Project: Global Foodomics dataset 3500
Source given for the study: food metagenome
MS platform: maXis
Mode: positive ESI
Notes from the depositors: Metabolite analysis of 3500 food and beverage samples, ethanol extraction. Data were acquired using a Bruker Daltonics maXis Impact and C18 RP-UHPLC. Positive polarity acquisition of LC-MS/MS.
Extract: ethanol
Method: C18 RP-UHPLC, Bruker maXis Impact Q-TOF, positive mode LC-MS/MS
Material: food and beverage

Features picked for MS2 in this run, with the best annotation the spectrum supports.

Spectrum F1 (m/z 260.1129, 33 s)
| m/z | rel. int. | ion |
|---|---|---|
| 98.0599 | 100 | C5H8NO+ |
| 200.0918 | 79 | C9H14NO4+ (loss of C2H4O2) |
| 152.0700 | 45 | C8H10NO2+ |
| 144.0654 | 34 | C6H10NO3+ |
| 116.0697 | 21 | C5H10NO2+ |
| 86.0972 | 15 | C5H12N+ |
| 201.0963 | 14 |  |
| 166.0473 | 13 |  |
| 164.9847 | 12 |  |
| 131.0027 | 12 |  |
| 167.0241 | 11 |  |
| 113.0236 | 10 | C5H5O3+ |
| 188.9864 | 10 |  |
| 120.0819 | 10 |  |
| 198.0742 | 9 |  |
| 124.0739 | 8 |  |
| 186.0753 | 8 | C8H12NO4+ (loss of C3H6O2) |
| 70.0666 | 8 |  |
| 124.0390 | 8 | C6H6NO2+ |
| 157.0600 | 8 |  |
| 156.0657 | 7 | C7H10NO3+ |
| 86.0614 | 7 |  |
| 160.9896 | 7 |  |
| 166.0844 | 7 |  |
| 112.0392 | 7 | C5H6NO2+ |
| 114.0543 | 7 | C5H8NO2+ |
| 84.0429 | 6 |  |
| 149.0133 | 6 |  |
What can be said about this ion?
Ion formula C11H18NO6+; adduct and structure open.

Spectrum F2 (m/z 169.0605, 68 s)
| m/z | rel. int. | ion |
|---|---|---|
| 152.0342 | 100 | C7H6NO3+ (loss of NH3) |
| 134.0232 | 21 | C7H4NO2+ (loss of H2O + NH3) |
| 78.0341 | 11 | C5H4N+ (loss of C2H5NO3) |
| 153.0376 | 8 |  |
Which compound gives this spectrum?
Ion formula C7H9N2O3+; adduct and structure open.
Possible structures for C7H8N2O3 [M+H]+ (probability): 0.16 3-hydrazinyl-4-hydroxybenzoic acid, NNc1cc(C(=O)O)ccc1O; 0.05 5-hydrazinyl-2-hydroxybenzoic acid, NNc1ccc(O)c(C(=O)O)c1; 0.04 NNc1c(O)cccc1C(=O)O (in silico); 0.04 3-hydrazinyl-2-hydroxybenzoic acid, NNc1cccc(C(=O)O)c1O; 0.71 none of these

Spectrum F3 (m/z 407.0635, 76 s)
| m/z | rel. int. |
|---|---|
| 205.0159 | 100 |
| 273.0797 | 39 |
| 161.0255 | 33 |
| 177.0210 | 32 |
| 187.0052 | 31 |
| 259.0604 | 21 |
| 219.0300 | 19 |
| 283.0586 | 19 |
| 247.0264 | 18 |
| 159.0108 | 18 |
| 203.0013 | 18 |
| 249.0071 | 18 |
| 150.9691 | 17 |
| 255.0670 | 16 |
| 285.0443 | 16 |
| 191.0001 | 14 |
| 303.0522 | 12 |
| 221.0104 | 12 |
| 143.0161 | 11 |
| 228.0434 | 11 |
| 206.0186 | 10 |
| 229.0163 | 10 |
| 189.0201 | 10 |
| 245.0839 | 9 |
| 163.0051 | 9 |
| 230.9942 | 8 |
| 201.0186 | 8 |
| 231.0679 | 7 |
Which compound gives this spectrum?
No annotation.

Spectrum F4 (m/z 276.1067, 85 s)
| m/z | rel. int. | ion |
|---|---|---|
| 98.0600 | 100 | C5H8NO+ |
| 216.0874 | 35 | C9H14NO5+ (loss of C2H4O2) |
| 144.0651 | 15 | C6H10NO3+ |
| 116.0701 | 13 | C5H10NO2+ |
| 164.9848 | 13 |  |
| 149.0125 | 6 |  |
| 99.0625 | 5 |  |
| 193.0484 | 5 | C10H9O4+ (loss of CH9NO3) |
| 70.0652 | 5 | C4H8N+ |
| 98.9746 | 5 |  |
| 168.0698 | 5 |  |
| 252.0210 | 4 |  |
| 131.0010 | 4 |  |
| 167.0183 | 4 | C4H7O7+ |
What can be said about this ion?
Likely formula C11H17NO7 ([M+H]+, ion C11H18NO7+). Likely class: Carboxylic acids and derivatives.

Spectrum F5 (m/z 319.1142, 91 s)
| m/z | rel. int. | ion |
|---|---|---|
| 144.0655 | 100 | C6H10NO3+ |
| 98.0600 | 56 | C5H8NO+ |
| 155.0808 | 27 | C7H11N2O2+ |
| 166.0499 | 24 | C8H8NO3+ |
| 212.0552 | 16 | C9H10NO5+ |
| 165.0560 | 15 |  |
| 216.1207 | 10 |  |
| 145.0683 | 8 |  |
| 193.0454 | 8 | C5H9N2O6+ |
| 188.0903 | 7 |  |
| 159.0657 | 6 | C7H11O4+ |
| 217.1258 | 5 |  |
| 99.0642 | 5 |  |
| 123.0427 | 5 |  |
| 70.0666 | 4 |  |
| 160.0725 | 4 |  |
| 317.2142 | 4 |  |
| 138.0555 | 4 |  |
| 176.0858 | 3 |  |
| 147.0446 | 3 |  |
| 229.0159 | 3 |  |
| 149.0114 | 3 |  |
Identity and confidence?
Likely formula C12H18N2O8 ([M+H]+, ion C12H19N2O8+).

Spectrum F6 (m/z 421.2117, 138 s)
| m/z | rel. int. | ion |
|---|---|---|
| 150.0586 | 100 | C5H12NO2S+ |
| 207.0804 | 94 |  |
| 86.0969 | 79 | C5H12N+ |
| 131.0023 | 76 |  |
| 159.0763 | 72 | C6H11N2O3+ |
| 187.1446 | 71 | C9H19N2O2+ |
| 149.0115 | 62 |  |
| 274.0622 | 60 | C10H14N2O5S+• |
| 197.1281 | 52 | C10H17N2O2+ |
| 142.1233 | 47 | C8H16NO+ |
| 292.0676 | 45 |  |
| 308.1269 | 43 | C11H22N3O5S+ |
| 104.0521 | 37 | C4H10NS+ |
| 215.1390 | 34 | C10H19N2O3+ |
| 161.0737 | 31 | C6H13N2OS+ |
| 133.0321 | 27 | C5H9O2S+ |
| 131.0821 | 27 | C5H11N2O2+ |
| 167.0219 | 26 | C7H5NO4+• |
| 113.0728 | 22 |  |
| 163.0384 | 22 | C9H7O3+ |
| 141.0648 | 21 | C6H9N2O2+ |
| 165.0546 | 20 | C9H9O3+ |
| 125.1067 | 17 | C7H13N2+ |
| 74.0598 | 17 | C3H8NO+ |
| 208.0876 | 17 |  |
| 143.1241 | 15 |  |
| 147.0435 | 14 | C9H7O2+ |
| 152.1050 | 13 | C7H12N4+• |
Identity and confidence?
Likely formula C17H32N4O6S ([M+H]+, ion C17H33N4O6S+). Likely class: Polypeptides.
Possible structures for C17H32N4O6S [M+H]+ (probability): 0.06 CSCCC(NC(=O)CNC(=O)C(NC(=O)C(N)CC(C)C)C(C)O)C(=O)O (in silico); 0.04 CCC(C)C(N)C(=O)NC(C(=O)NCC(=O)NC(CCSC)C(=O)O)C(C)O (in silico); 0.90 none of these

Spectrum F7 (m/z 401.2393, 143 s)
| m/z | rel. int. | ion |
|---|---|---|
| 116.0701 | 100 | C5H10NO2+ |
| 197.1282 | 99 | C10H17N2O2+ |
| 86.0960 | 59 | C5H12N+ |
| 187.1074 | 52 | C8H15N2O3+ |
| 145.0974 | 24 | C6H13N2O2+ |
| 187.1448 | 23 | C9H19N2O2+ |
| 215.1361 | 19 |  |
| 173.0905 | 17 |  |
| 268.1672 | 15 |  |
| 142.1234 | 14 | C8H16NO+ |
| 198.1311 | 8 |  |
| 117.0735 | 8 |  |
| 202.1059 | 8 |  |
| 171.1105 | 6 |  |
| 101.0715 | 6 | C4H9N2O+ |
| 146.1038 | 6 |  |
| 317.1064 | 5 |  |
| 288.1620 | 5 |  |
| 165.0548 | 5 | C9H9O3+ |
| 123.0442 | 5 | C7H7O2+ |
| 110.0723 | 4 |  |
| 139.0524 | 4 |  |
| 144.0619 | 4 |  |
What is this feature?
Likely formula C18H32N4O6 ([M+H]+, ion C18H33N4O6+). Likely class: Polypeptides.
Possible structures for C18H32N4O6 [M+H]+ (probability): 0.13 CC(C)CC(N)C(=O)NC(C(=O)NC(C)C(=O)N1CCCC1C(=O)O)C(C)O (in silico); 0.06 CCC(C)C(N)C(=O)NC(C(=O)NC(C)C(=O)N1CCCC1C(=O)O)C(C)O (in silico); 0.81 none of these

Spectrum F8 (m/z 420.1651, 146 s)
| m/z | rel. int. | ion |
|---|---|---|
| 165.0542 | 100 | C9H9O3+ |
| 317.1018 | 42 | C17H17O6+ |
| 123.0443 | 15 | C7H7O2+ |
| 207.0636 | 9 |  |
| 149.0123 | 8 |  |
| 131.0002 | 7 |  |
| 166.0574 | 7 |  |
| 318.1064 | 6 |  |
| 167.0231 | 5 |  |
| 147.0445 | 5 | C9H7O2+ |
Which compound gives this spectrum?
Ion formula C21H26NO8+; adduct and structure open.

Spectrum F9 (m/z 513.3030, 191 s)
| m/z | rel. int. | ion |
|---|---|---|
| 172.0711 | 100 | C6H10N3O3+ |
| 285.1557 | 58 | C12H21N4O4+ |
| 257.1611 | 28 | C11H21N4O3+ |
| 86.0964 | 27 | C5H12N+ |
| 155.0453 | 12 | C6H7N2O3+ |
| 127.0493 | 9 | C5H7N2O2+ |
| 286.1593 | 9 |  |
| 173.0754 | 9 |  |
| 116.0717 | 8 |  |
| 144.0776 | 7 |  |
| 398.2446 | 7 |  |
| 240.1339 | 7 | C11H18N3O3+ |
| 258.1601 | 4 | C15H20N3O+ |
| 229.1552 | 4 |  |
Which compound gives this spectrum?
Likely formula C23H40N6O7 ([M+H]+, ion C23H41N6O7+). Likely class: Polypeptides.

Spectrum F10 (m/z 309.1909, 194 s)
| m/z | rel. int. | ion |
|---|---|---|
| 111.1165 | 100 | C8H15+ |
| 129.1273 | 58 | C8H17O+ |
| 69.0705 | 55 | C5H9+ |
| 85.0285 | 40 | C4H5O2+ |
| 127.0388 | 22 | C6H7O3+ |
| 149.0115 | 15 |  |
| 145.0487 | 15 | C6H9O4+ |
| 167.0240 | 12 |  |
| 120.0763 | 10 |  |
| 97.0277 | 10 | C5H5O2+ |
| 123.0437 | 9 | C7H7O2+ |
| 131.0028 | 9 |  |
| 112.1198 | 8 |  |
| 99.0427 | 8 |  |
| 202.1061 | 7 |  |
| 109.0295 | 7 |  |
| 83.0871 | 6 |  |
| 70.0732 | 6 |  |
| 221.0165 | 4 |  |
| 163.0613 | 4 |  |
| 98.9752 | 4 |  |
| 69.0347 | 4 |  |
| 123.1148 | 4 |  |
| 239.0479 | 4 |  |
| 112.9894 | 4 |  |
| 134.9986 | 4 |  |
| 209.0377 | 4 |  |
Annotation?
Likely formula C14H28O7 ([M+H]+, ion C14H29O7+). Likely class: Fatty Acyls.

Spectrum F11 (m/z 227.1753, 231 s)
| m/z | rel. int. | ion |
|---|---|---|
| 154.1590 | 100 | C10H20N+ (loss of C2H3NO2) |
| 114.0904 | 68 | C6H12NO+ |
| 86.0970 | 65 | C5H12N+ |
| 182.1530 | 51 | C11H20NO+ (loss of CH3NO) |
| 72.0435 | 26 | C3H6NO+ |
| 227.1765 | 22 | C12H23N2O2+ precursor |
| 98.0969 | 19 | C6H12N+ |
| 93.0212 | 17 | C5H3NO+• |
| 199.1795 | 14 | C11H23N2O+ (loss of CO) |
| 155.1619 | 9 |  |
| 149.0120 | 7 |  |
| 112.0294 | 6 |  |
| 81.0696 | 6 | C6H9+ |
| 114.0467 | 6 |  |
| 170.1037 | 5 |  |
| 131.0027 | 5 |  |
| 112.1123 | 5 | C7H14N+ |
| 181.1690 | 5 | C11H21N2+ (loss of CH2O2) |
| 183.1516 | 5 |  |
| 112.9909 | 4 |  |
What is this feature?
Ion formula C12H23N2O2+; adduct and structure open. Likely class: Carboxylic acids and derivatives.

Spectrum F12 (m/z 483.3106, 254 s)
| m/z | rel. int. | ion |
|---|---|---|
| 187.1476 | 100 | C14H19+ |
| 437.3080 | 84 |  |
| 419.2941 | 64 | C29H39O2+ (loss of CH2O2 + H2O) |
| 439.2876 | 60 |  |
| 185.1324 | 55 | C14H17+ |
| 145.1008 | 54 | C11H13+ |
| 159.1183 | 51 |  |
| 483.3110 | 50 | C30H43O5+ precursor |
| 465.2997 | 40 | C30H41O4+ (loss of H2O) |
| 201.1645 | 38 | C15H21+ |
| 173.1329 | 37 | C13H17+ |
| 147.1163 | 37 | C11H15+ |
| 231.1377 | 35 | C15H19O2+ |
| 161.1330 | 34 | C12H17+ |
| 171.1169 | 31 | C13H15+ |
| 199.1489 | 29 | C15H19+ |
| 438.3075 | 29 |  |
| 119.0859 | 29 | C9H11+ |
| 213.1627 | 26 | C16H21+ |
| 420.2986 | 23 |  |
| 447.2916 | 22 |  |
| 203.1430 | 22 | C14H19O+ |
| 133.1013 | 22 | C10H13+ |
| 440.2902 | 22 |  |
| 121.1030 | 20 |  |
| 229.1579 | 20 | C16H21O+ |
| 188.1506 | 20 |  |
| 149.1324 | 19 | C11H17+ |
What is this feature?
Ion formula C30H43O5+; adduct and structure open.

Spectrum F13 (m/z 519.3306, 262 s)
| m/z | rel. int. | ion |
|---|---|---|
| 187.1475 | 100 | C14H19+ |
| 185.1322 | 78 | C14H17+ |
| 453.2994 | 70 | C29H41O4+ (loss of CH6O3) |
| 161.1335 | 63 |  |
| 145.1008 | 61 | C11H13+ |
| 199.1472 | 52 | C15H19+ |
| 435.2897 | 49 | C29H39O3+ (loss of CH8O4) |
| 201.1635 | 46 | C15H21+ |
| 173.1328 | 43 | C13H17+ |
| 119.0865 | 39 |  |
| 437.3086 | 31 |  |
| 407.2949 | 31 | C28H39O2+ |
| 133.1020 | 30 | C10H13+ |
| 159.1161 | 30 | C12H15+ |
| 393.2789 | 29 | C27H37O2+ |
| 221.1534 | 25 | C14H21O2+ |
| 465.2958 | 24 |  |
| 171.1179 | 24 |  |
| 471.3118 | 23 | C29H43O5+ (loss of CH4O2) |
| 121.1011 | 23 | C9H13+ |
| 455.3172 | 23 |  |
| 147.1159 | 23 | C11H15+ |
| 203.1432 | 22 | C14H19O+ |
| 454.3054 | 22 |  |
| 189.1631 | 20 | C14H21+ |
| 175.1489 | 19 | C13H19+ |
| 481.2959 | 18 |  |
| 183.1171 | 17 | C14H15+ |
Identity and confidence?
Likely formula C30H46O7 ([M+H]+, ion C30H47O7+).

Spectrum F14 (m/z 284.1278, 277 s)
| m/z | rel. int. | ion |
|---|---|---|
| 190.0866 | 100 | C11H12NO2+ (loss of C6H6O) |
| 146.0961 | 37 | C10H12N+ |
| 144.0805 | 21 | C10H10N+ |
| 131.0723 | 13 | C9H9N+• |
| 191.0886 | 12 |  |
| 242.0822 | 11 |  |
| 130.0659 | 6 | C9H8N+ |
| 172.0742 | 6 |  |
| 118.0653 | 5 | C8H8N+ |
| 149.0130 | 5 |  |
| 224.0704 | 4 | C14H10NO2+ (loss of C3H8O) |
| 145.0880 | 4 |  |
| 117.0569 | 4 |  |
What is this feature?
Likely formula C17H17NO3 ([M+H]+, ion C17H18NO3+).

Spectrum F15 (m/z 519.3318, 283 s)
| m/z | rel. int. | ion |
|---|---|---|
| 175.1484 | 100 | C13H19+ |
| 437.3048 | 95 | C29H41O3+ (loss of CH6O4) |
| 237.1484 | 84 | C14H21O3+ |
| 455.3151 | 73 | C29H43O4+ (loss of CH2O2 + H2O) |
| 219.1379 | 61 | C14H19O2+ |
| 263.1642 | 47 | C16H23O3+ |
| 217.1578 | 47 | C15H21O+ |
| 187.1475 | 46 | C14H19+ |
| 191.1438 | 37 | C13H19O+ |
| 438.3130 | 33 | C29H42O3+• |
| 456.3213 | 32 |  |
| 201.1654 | 29 |  |
| 173.1326 | 29 | C13H17+ |
| 199.1475 | 29 | C15H19+ |
| 221.1528 | 29 | C14H21O2+ |
| 133.1012 | 27 | C10H13+ |
| 176.1514 | 26 |  |
| 119.0856 | 25 | C9H11+ |
| 163.1118 | 25 | C11H15O+ |
| 203.1429 | 22 | C14H19O+ |
| 147.1158 | 19 | C11H15+ |
| 121.1010 | 19 | C9H13+ |
| 185.1324 | 19 | C14H17+ |
| 145.1029 | 19 |  |
| 149.1330 | 17 | C11H17+ |
| 177.1637 | 16 | C13H21+ |
| 419.2935 | 16 | C29H39O2+ |
| 383.2585 | 15 | C25H35O3+ |
Which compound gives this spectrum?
Likely formula C30H46O7 ([M+H]+, ion C30H47O7+).

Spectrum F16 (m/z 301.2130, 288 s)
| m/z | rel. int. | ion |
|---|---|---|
| 130.0502 | 100 | C5H8NO3+ |
| 84.0448 | 23 | C4H6NO+ |
| 147.0782 | 14 |  |
| 172.1707 | 14 |  |
| 129.0656 | 11 | C5H9N2O2+ |
| 83.0615 | 6 |  |
| 101.0699 | 5 | C4H9N2O+ |
| 131.0507 | 5 |  |
| 149.0141 | 5 |  |
| 155.1400 | 5 |  |
What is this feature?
Putatively Gln-C10:0 (C15H28N2O4, [M+H]+): CCCCCCCCCC(=O)NC(CCC(N)=O)C(=O)O

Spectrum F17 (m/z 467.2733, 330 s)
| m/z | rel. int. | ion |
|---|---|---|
| 354.1882 | 100 | C16H29NNaO6+ |
| 355.1936 | 22 |  |
| 141.0517 | 12 | C5H10NaO3+ |
| 254.1353 | 12 | C11H21NNaO4+ |
| 133.0636 | 9 |  |
| 236.1246 | 7 | C11H19NNaO3+ |
| 214.1467 | 5 |  |
| 149.0106 | 5 |  |
| 98.9747 | 5 |  |
| 189.0092 | 5 |  |
| 467.2713 | 4 | C22H40N2NaO7+ precursor |
What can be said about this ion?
Likely formula C22H40N2O7 ([M+Na]+, ion C22H40N2NaO7+). Likely class: Peptidomimetics.

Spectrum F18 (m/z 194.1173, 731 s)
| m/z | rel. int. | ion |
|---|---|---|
| 135.0439 | 100 | C8H7O2+ (loss of C3H9N) |
| 107.0489 | 73 | C7H7O+ (loss of C4H9NO) |
| 136.0466 | 15 |  |
| 105.0465 | 6 |  |
| 166.9868 | 5 |  |
| 108.0464 | 5 |  |
What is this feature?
Ion formula C11H16NO2+; adduct and structure open.
Possible structures (probability): 0.14 (4-carboxyphenyl)methyl-trimethylazanium, C[N+](C)(C)Cc1ccc(C(=O)O)cc1 as [M]+; 0.03 2-phenyl-2-(trimethylazaniumyl)acetate, C[N+](C)(C)C(C(=O)[O-])c1ccccc1 as [M+H]+; 0.03 C[N+](C)(C)CC(=O)c1ccc(O)cc1 as [M]+ (in silico); 0.80 none of these
